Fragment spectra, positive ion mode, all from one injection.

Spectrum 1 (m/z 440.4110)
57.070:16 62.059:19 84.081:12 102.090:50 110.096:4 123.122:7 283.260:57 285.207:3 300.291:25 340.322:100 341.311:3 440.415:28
Likely formula C27H53NO3 ([M+H]+, ion C27H54NO3+). (p = 0.97). It comes off at 28.4 min.
Candidates for C27H53NO3 [M+H]+, with the chance of each: CCCCCCCCCCCCCCCC(=O)OCCN1C(C)(C)CC(O)CC1(C)C (in silico): 0.20; none of these: 0.80

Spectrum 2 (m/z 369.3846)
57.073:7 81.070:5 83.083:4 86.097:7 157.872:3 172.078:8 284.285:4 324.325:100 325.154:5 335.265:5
Assigned ions: 324.325 C21H42NO+, 86.097 C5H12N+, 81.070 C6H9+. Likely formula C23H48N2O ([M+H]+, ion C23H49N2O+). (p = 0.95). It comes off at 28.5 min.
Candidates for C23H48N2O [M+H]+, with the chance of each: Stearamidopropyl dimethylamine, CCCCCCCCCCCCCCCCCC(=O)NCCCN(C)C: 0.62; none of these: 0.38

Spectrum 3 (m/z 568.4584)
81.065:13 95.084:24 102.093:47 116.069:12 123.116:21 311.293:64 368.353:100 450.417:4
Fragments: 368.353 C23H46NO2+, 311.293 C20H39O2+, 102.093 C5H12NO+, 95.084 C7H11+. Likely formula C33H61NO6 ([M+H]+, ion C33H62NO6+). (p = 0.96). It comes off at 28.7 min.
Candidates for C33H61NO6 [M+H]+, with the chance of each: CCCCCCCCCCCCCCCCCC(=O)OCCN1C(C)(C)CC(OC(=O)CCC(=O)O)CC1(C)C (in silico): 0.22; none of these: 0.78

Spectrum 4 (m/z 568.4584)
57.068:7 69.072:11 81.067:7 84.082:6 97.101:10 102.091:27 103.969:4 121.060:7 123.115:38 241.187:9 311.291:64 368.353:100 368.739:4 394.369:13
Fragment formulas: 394.369 C25H48NO2+, 368.353 C23H46NO2+, 311.291 C20H39O2+, 123.115 C9H15+, 102.091 C5H12NO+, 97.101 C7H13+. Likely formula C33H61NO6 ([M+H]+, ion C33H62NO6+). (p = 0.95). It comes off at 28.8 min.
Candidates for C33H61NO6 [M+H]+, with the chance of each: CCCCCCCCCCCCCCCCCC(=O)OCCN1C(C)(C)CC(OC(=O)CCC(=O)O)CC1(C)C (in silico): 0.22; none of these: 0.78

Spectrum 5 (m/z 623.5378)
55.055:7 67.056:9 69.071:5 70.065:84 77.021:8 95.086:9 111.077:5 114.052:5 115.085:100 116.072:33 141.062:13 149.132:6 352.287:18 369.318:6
Likely formula C37H70N2O5 ([M+H]+, ion C37H71N2O5+). (p = 0.94). It comes off at 29.0 min.
Candidates for C37H70N2O5 [M+H]+, with the chance of each: CCCCCCC=CCCCCCCCC(=O)OC(CCCCCCCCCCCCC)CC(=O)NC(CCCN)C(=O)O (in silico): 0.12; CCCCCCC=CCCCCCCCC(=O)OC(CCCCCCCC)CCCCCCC(=O)NC(CCCN)C(=O)O: 0.10; CCCCCCC=CCCCCCCCC(=O)OC(CCCCCCC)CCCCCCCC(=O)NC(CCCN)C(=O)O (in silico): 0.03; none of these: 0.75

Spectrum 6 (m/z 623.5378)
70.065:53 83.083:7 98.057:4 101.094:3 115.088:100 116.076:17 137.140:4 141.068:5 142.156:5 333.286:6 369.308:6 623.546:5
Likely formula C37H70N2O5 ([M+H]+, ion C37H71N2O5+). (p = 0.95). It comes off at 29.1 min.
Candidates for C37H70N2O5 [M+H]+, with the chance of each: CCCCCCC=CCCCCCCCC(=O)OC(CCCCCCCCCCCCC)CC(=O)NC(CCCN)C(=O)O (in silico): 0.12; CCCCCCC=CCCCCCCCC(=O)OC(CCCCCCCC)CCCCCCC(=O)NC(CCCN)C(=O)O: 0.10; CCCCCCC=CCCCCCCCC(=O)OC(CCCCCCC)CCCCCCCC(=O)NC(CCCN)C(=O)O (in silico): 0.03; none of these: 0.75

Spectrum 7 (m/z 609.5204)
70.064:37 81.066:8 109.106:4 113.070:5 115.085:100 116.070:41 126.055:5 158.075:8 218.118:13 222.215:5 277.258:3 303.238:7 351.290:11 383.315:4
Main product ions: 116.070 C5H10NO2+, 115.085 C5H11N2O+. Likely formula C36H68N2O5 ([M+H]+, ion C36H69N2O5+). (p = 0.94). It comes off at 29.1 min.
Candidates for C36H68N2O5 [M+H]+, with the chance of each: CCCCCCC=CCCCCCCCC(=O)OC(CCCCCCC)CCCCCCC(=O)NC(CCCN)C(=O)O: 0.15; CCCCCC=CCCCCCCCC(=O)OC(CCCCCCCC)CCCCCCC(=O)NC(CCCN)C(=O)O: 0.04; CCCCCCC=CCCCCCCCC(=O)OC(CCCCCCCCCCCC)CC(=O)NC(CCCN)C(=O)O (in silico): 0.04; CCCCCCC=CCCCCCCCC(=O)OC(CCCCCCCC)CCCCCC(=O)NC(CCCN)C(=O)O (in silico): 0.03; none of these: 0.74

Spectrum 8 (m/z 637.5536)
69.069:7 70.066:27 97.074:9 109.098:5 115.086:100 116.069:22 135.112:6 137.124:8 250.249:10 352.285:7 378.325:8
Likely formula C38H72N2O5 ([M+H]+, ion C38H73N2O5+). (p = 0.95). It comes off at 29.3 min.
Candidates for C38H72N2O5 [M+H]+, with the chance of each: CCCCCCCC=CCCCCCCCC(=O)OC(CCCCCCCC)CCCCCCC(=O)NC(CCCN)C(=O)O: 0.30; CCCCCCC=CCCCCCCCC(=O)OC(CCCCCCCC)CCCCCCCC(=O)NC(CCCN)C(=O)O: 0.04; CCCCCC=CCCCCCCCC(=O)OC(CCCCCCCCC)CCCCCCCC(=O)NC(CCCN)C(=O)O: 0.03; none of these: 0.63

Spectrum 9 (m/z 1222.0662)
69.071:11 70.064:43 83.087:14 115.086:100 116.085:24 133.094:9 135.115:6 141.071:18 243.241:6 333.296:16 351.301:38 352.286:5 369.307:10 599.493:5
Likely formula C36H70N2O5 ([2M+H]+, ion C72H141N4O10+). Another ion of the same compound would help confirm this. (p = 0.92). It comes off at 29.4 min.

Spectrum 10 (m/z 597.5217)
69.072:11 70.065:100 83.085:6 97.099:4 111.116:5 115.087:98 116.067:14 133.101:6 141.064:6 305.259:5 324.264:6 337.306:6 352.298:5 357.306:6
Likely formula C35H68N2O5 ([M+H]+, ion C35H69N2O5+). (p = 0.95). It comes off at 29.6 min.
Candidates for C35H68N2O5 [M+H]+, with the chance of each: CCCCCCCCCCCCCCCC(=O)OC(CCCCCCCCCCC)CC(=O)NC(CCCN)C(=O)O (in silico): 0.17; CCCCCCCCCCCCCCCC(=O)OC(CCCCCC)CCCCCCC(=O)NC(CCCN)C(=O)O: 0.13; none of these: 0.70

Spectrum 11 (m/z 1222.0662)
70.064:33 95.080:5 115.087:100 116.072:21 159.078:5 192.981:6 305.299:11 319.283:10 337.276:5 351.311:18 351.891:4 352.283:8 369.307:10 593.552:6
Likely formula C36H70N2O5 ([2M+H]+, ion C72H141N4O10+). Another ion of the same compound would help confirm this. (p = 0.93). It comes off at 29.6 min.

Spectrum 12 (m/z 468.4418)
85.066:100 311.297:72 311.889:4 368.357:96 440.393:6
Composition C29H58NO3+; not identified further. (p = 0.93). It comes off at 29.7 min.

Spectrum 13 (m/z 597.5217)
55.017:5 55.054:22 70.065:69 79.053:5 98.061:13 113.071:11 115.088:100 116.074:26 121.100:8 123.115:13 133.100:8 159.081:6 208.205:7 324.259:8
Main product ions: 115.088 C5H11N2O+, 98.061 C5H8NO+, 70.065 C4H8N+, 55.054 C4H7+. Likely formula C35H68N2O5 ([M+H]+, ion C35H69N2O5+). (p = 0.95). It comes off at 29.8 min.
Candidates for C35H68N2O5 [M+H]+, with the chance of each: CCCCCCCCCCCCCCCC(=O)OC(CCCCCCCCCCC)CC(=O)NC(CCCN)C(=O)O (in silico): 0.17; CCCCCCCCCCCCCCCC(=O)OC(CCCCCC)CCCCCCC(=O)NC(CCCN)C(=O)O: 0.13; none of these: 0.70

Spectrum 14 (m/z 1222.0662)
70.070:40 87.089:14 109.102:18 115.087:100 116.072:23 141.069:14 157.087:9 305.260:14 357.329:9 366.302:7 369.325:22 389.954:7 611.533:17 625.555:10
Likely formula C36H70N2O5 ([2M+H]+, ion C72H141N4O10+). Another ion of the same compound would help confirm this. (p = 0.93). It comes off at 29.8 min.

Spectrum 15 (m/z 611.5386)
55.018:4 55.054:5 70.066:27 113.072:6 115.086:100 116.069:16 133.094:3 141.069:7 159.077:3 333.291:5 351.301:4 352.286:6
Likely formula C36H70N2O5 ([M+H]+, ion C36H71N2O5+). (p = 0.96). It comes off at 30.0 min.
Candidates for C36H70N2O5 [M+H]+, with the chance of each: CCCCCCCCCCCCCCCC(=O)OC(CCCCCCC)CCCCCCC(=O)NC(CCCN)C(=O)O: 0.09; CCCCCCCCCCCCCCCC(=O)OC(CCCCCCCCCCCC)CC(=O)NC(CCCN)C(=O)O (in silico): 0.06; none of these: 0.85

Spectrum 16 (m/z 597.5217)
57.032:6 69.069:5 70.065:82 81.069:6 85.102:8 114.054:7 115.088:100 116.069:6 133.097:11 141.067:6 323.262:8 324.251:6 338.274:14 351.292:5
Likely formula C35H68N2O5 ([M+H]+, ion C35H69N2O5+). Class: Carboxylic acids and derivatives. (p = 0.94). It comes off at 30.0 min.
Candidates for C35H68N2O5 [M+H]+, with the chance of each: CCCCCCCCCCCCCCCC(=O)OC(CCCCCCCCCCC)CC(=O)NC(CCCN)C(=O)O (in silico): 0.17; CCCCCCCCCCCCCCCC(=O)OC(CCCCCC)CCCCCCC(=O)NC(CCCN)C(=O)O: 0.13; none of these: 0.70

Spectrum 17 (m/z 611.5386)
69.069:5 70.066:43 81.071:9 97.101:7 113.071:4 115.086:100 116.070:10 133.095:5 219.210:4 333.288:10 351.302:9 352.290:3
Peaks explained: 351.302 C21H39N2O2+, 116.070 C5H10NO2+, 115.086 C5H11N2O+, 97.101 C7H13+, 81.071 C6H9+, 70.066 C4H8N+. Likely formula C36H70N2O5 ([M+H]+, ion C36H71N2O5+). (p = 0.95). It comes off at 30.0 min.
Candidates for C36H70N2O5 [M+H]+, with the chance of each: CCCCCCCCCCCCCCCC(=O)OC(CCCCCCC)CCCCCCC(=O)NC(CCCN)C(=O)O: 0.09; CCCCCCCCCCCCCCCC(=O)OC(CCCCCCCCCCCC)CC(=O)NC(CCCN)C(=O)O (in silico): 0.06; none of these: 0.85

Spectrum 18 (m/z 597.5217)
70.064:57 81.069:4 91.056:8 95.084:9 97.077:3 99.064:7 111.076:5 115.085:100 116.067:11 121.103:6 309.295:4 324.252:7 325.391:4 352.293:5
Fragment formulas: 324.252 C19H34NO3+, 115.085 C5H11N2O+, 95.084 C7H11+, 91.056 C7H7+, 81.069 C6H9+, 70.064 C4H8N+. Likely formula C35H68N2O5 ([M+H]+, ion C35H69N2O5+). Class: Carboxylic acids and derivatives. (p = 0.95). It comes off at 30.2 min.
Candidates for C35H68N2O5 [M+H]+, with the chance of each: CCCCCCCCCCCCCCCC(=O)OC(CCCCCCCCCCC)CC(=O)NC(CCCN)C(=O)O (in silico): 0.17; CCCCCCCCCCCCCCCC(=O)OC(CCCCCC)CCCCCCC(=O)NC(CCCN)C(=O)O: 0.13; none of these: 0.70

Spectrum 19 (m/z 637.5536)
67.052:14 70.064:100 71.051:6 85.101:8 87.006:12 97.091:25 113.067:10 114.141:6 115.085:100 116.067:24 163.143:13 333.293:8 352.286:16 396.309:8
Likely formula C38H72N2O5 ([M+H]+, ion C38H73N2O5+). Class: Carboxylic acids and derivatives. (p = 0.94). It comes off at 30.2 min.
Candidates for C38H72N2O5 [M+H]+, with the chance of each: CCCCCCCC=CCCCCCCCC(=O)OC(CCCCCCCC)CCCCCCC(=O)NC(CCCN)C(=O)O: 0.30; CCCCCCC=CCCCCCCCC(=O)OC(CCCCCCCC)CCCCCCCC(=O)NC(CCCN)C(=O)O: 0.04; CCCCCC=CCCCCCCCC(=O)OC(CCCCCCCCC)CCCCCCCC(=O)NC(CCCN)C(=O)O: 0.03; none of these: 0.63

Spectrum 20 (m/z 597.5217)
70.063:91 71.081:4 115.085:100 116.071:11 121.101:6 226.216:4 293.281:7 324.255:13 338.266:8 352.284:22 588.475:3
Likely formula C35H68N2O5 ([M+H]+, ion C35H69N2O5+). (p = 0.95). It comes off at 30.4 min.
Candidates for C35H68N2O5 [M+H]+, with the chance of each: CCCCCCCCCCCCCCCC(=O)OC(CCCCCCCCCCC)CC(=O)NC(CCCN)C(=O)O (in silico): 0.17; CCCCCCCCCCCCCCCC(=O)OC(CCCCCC)CCCCCCC(=O)NC(CCCN)C(=O)O: 0.13; none of these: 0.70

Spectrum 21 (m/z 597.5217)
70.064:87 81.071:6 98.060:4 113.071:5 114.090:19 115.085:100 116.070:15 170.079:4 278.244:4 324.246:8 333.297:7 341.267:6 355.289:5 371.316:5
Likely formula C35H68N2O5 ([M+H]+, ion C35H69N2O5+). (p = 0.94). It comes off at 30.4 min.
Candidates for C35H68N2O5 [M+H]+, with the chance of each: CCCCCCCCCCCCCCCC(=O)OC(CCCCCCCCCCC)CC(=O)NC(CCCN)C(=O)O (in silico): 0.17; CCCCCCCCCCCCCCCC(=O)OC(CCCCCC)CCCCCCC(=O)NC(CCCN)C(=O)O: 0.13; none of these: 0.70

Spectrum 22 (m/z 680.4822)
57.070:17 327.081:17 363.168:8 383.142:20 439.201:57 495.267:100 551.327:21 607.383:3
Composition C42H67NO4P+; not identified further. Class: Organic phosphoric acids and derivatives. (p = 0.94). It comes off at 30.6 min.

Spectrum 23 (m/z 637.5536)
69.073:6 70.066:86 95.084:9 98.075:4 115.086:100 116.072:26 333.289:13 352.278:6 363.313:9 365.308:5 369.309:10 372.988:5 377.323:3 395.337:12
Peaks explained: 116.072 C5H10NO2+, 115.086 C5H11N2O+, 70.066 C4H8N+. Likely formula C38H72N2O5 ([M+H]+, ion C38H73N2O5+). (p = 0.95). It comes off at 30.6 min.
Candidates for C38H72N2O5 [M+H]+, with the chance of each: CCCCCCCC=CCCCCCCCC(=O)OC(CCCCCCCC)CCCCCCC(=O)NC(CCCN)C(=O)O: 0.30; CCCCCCC=CCCCCCCCC(=O)OC(CCCCCCCC)CCCCCCCC(=O)NC(CCCN)C(=O)O: 0.04; CCCCCC=CCCCCCCCC(=O)OC(CCCCCCCCC)CCCCCCCC(=O)NC(CCCN)C(=O)O: 0.03; none of these: 0.63

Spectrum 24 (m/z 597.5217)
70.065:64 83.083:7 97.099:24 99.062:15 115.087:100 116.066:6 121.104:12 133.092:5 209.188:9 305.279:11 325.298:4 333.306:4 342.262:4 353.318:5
Likely formula C35H68N2O5 ([M+H]+, ion C35H69N2O5+). (p = 0.94). It comes off at 30.6 min.
Candidates for C35H68N2O5 [M+H]+, with the chance of each: CCCCCCCCCCCCCCCC(=O)OC(CCCCCCCCCCC)CC(=O)NC(CCCN)C(=O)O (in silico): 0.17; CCCCCCCCCCCCCCCC(=O)OC(CCCCCC)CCCCCCC(=O)NC(CCCN)C(=O)O: 0.13; none of these: 0.70

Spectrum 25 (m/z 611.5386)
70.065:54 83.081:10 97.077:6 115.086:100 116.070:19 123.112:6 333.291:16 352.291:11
Fragments: 333.291 C21H37N2O+, 116.070 C5H10NO2+, 115.086 C5H11N2O+, 97.077 C5H9N2+, 70.065 C4H8N+. Likely formula C36H70N2O5 ([M+H]+, ion C36H71N2O5+). Class: Carboxylic acids and derivatives. (p = 0.95). It comes off at 30.7 min.
Candidates for C36H70N2O5 [M+H]+, with the chance of each: CCCCCCCCCCCCCCCC(=O)OC(CCCCCCC)CCCCCCC(=O)NC(CCCN)C(=O)O: 0.09; CCCCCCCCCCCCCCCC(=O)OC(CCCCCCCCCCCC)CC(=O)NC(CCCN)C(=O)O (in silico): 0.06; none of these: 0.85

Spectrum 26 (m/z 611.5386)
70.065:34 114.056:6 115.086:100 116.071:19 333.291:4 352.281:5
Peaks explained: 116.071 C5H10NO2+, 115.086 C5H11N2O+, 114.056 C5H8NO2+, 70.065 C4H8N+. Likely formula C36H70N2O5 ([M+H]+, ion C36H71N2O5+). (p = 0.95). It comes off at 30.9 min.
Candidates for C36H70N2O5 [M+H]+, with the chance of each: CCCCCCCCCCCCCCCC(=O)OC(CCCCCCC)CCCCCCC(=O)NC(CCCN)C(=O)O: 0.09; CCCCCCCCCCCCCCCC(=O)OC(CCCCCCCCCCCC)CC(=O)NC(CCCN)C(=O)O (in silico): 0.06; none of these: 0.85

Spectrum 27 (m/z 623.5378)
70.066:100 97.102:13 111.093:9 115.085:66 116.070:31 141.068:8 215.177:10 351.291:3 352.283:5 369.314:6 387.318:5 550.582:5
Assigned ions: 116.070 C5H10NO2+, 115.085 C5H11N2O+, 70.066 C4H8N+. Likely formula C37H70N2O5 ([M+H]+, ion C37H71N2O5+). (p = 0.93). It comes off at 31.1 min.
Candidates for C37H70N2O5 [M+H]+, with the chance of each: CCCCCCC=CCCCCCCCC(=O)OC(CCCCCCCCCCCCC)CC(=O)NC(CCCN)C(=O)O (in silico): 0.12; CCCCCCC=CCCCCCCCC(=O)OC(CCCCCCCC)CCCCCCC(=O)NC(CCCN)C(=O)O: 0.10; CCCCCCC=CCCCCCCCC(=O)OC(CCCCCCC)CCCCCCCC(=O)NC(CCCN)C(=O)O (in silico): 0.03; none of these: 0.75

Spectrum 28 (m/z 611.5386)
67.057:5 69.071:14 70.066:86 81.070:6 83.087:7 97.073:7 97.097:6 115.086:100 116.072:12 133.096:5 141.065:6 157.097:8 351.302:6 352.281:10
Likely formula C36H70N2O5 ([M+H]+, ion C36H71N2O5+). Class: Carboxylic acids and derivatives. (p = 0.95). It comes off at 31.1 min.
Candidates for C36H70N2O5 [M+H]+, with the chance of each: CCCCCCCCCCCCCCCC(=O)OC(CCCCCCC)CCCCCCC(=O)NC(CCCN)C(=O)O: 0.09; CCCCCCCCCCCCCCCC(=O)OC(CCCCCCCCCCCC)CC(=O)NC(CCCN)C(=O)O (in silico): 0.06; none of these: 0.85

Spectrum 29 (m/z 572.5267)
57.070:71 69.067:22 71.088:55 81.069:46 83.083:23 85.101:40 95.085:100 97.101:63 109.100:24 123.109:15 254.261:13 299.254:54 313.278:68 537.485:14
Fragments: 109.100 C8H13+, 97.101 C7H13+, 95.085 C7H11+, 85.101 C6H13+, 81.069 C6H9+, 57.070 C4H9+. Composition C34H70NO5+; not identified further. (p = 0.99). It comes off at 31.2 min.

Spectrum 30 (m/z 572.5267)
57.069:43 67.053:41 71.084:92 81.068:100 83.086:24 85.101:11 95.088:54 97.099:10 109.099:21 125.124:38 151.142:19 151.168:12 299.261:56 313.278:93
Composition C34H70NO5+; not identified further. (p = 1.00). It comes off at 31.3 min.

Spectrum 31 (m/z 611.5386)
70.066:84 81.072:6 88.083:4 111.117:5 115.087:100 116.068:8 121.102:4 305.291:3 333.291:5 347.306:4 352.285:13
Likely formula C36H70N2O5 ([M+H]+, ion C36H71N2O5+). (p = 0.96). It comes off at 31.3 min.
Candidates for C36H70N2O5 [M+H]+, with the chance of each: CCCCCCCCCCCCCC(CC(=O)NC(CCCN)C(=O)O)OC(=O)CCCCCCCCCCCC(C)C (in silico): 0.08; CC(C)CCCCCCCCCCCC(=O)OC(CCCCCCCCCCC(C)C)CC(=O)NC(CCCN)C(=O)O (in silico): 0.03; none of these: 0.89

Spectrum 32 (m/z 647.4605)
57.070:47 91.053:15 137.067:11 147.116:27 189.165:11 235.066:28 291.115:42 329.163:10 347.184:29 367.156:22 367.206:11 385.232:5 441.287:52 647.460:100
Peaks explained: 189.165 C14H21+, 147.116 C11H15+, 91.053 C7H7+, 57.070 C4H9+. Likely formula C42H63O3P ([M+H]+, ion C42H64O3P+). (p = 0.93). It comes off at 31.5 min.
Candidates for C42H63O3P [M+H]+, with the chance of each: Irgafos 168, CC(C)(C)c1ccc(OP(Oc2ccc(C(C)(C)C)cc2C(C)(C)C)Oc2ccc(C(C)(C)C)cc2C(C)(C)C)c(C(C)(C)C)c1: 0.30; tris(3,5-ditert-butylphenyl) phosphite, CC(C)(C)c1cc(OP(Oc2cc(C(C)(C)C)cc(C(C)(C)C)c2)Oc2cc(C(C)(C)C)cc(C(C)(C)C)c2)cc(C(C)(C)C)c1: 0.05; none of these: 0.65

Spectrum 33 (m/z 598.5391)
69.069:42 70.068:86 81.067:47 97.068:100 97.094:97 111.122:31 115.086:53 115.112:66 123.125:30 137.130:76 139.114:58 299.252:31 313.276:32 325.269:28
Main product ions: 313.276 C19H37O3+, 115.112 C7H15O+, 69.069 C5H9+. diacylglycerol; DG 16:0_17:1; C36H68O5; [M+NH4]+. It comes off at 31.6 min.

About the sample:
Organism or sample type: Streptomyces sp.
MS platform: 6530A Q-TOF LC/MS
Strain: CC228A
Latitude and longitude as deposited: 26.59 N, 102.03 W
Study: Mexican Actinobacterial Isolates
Accession: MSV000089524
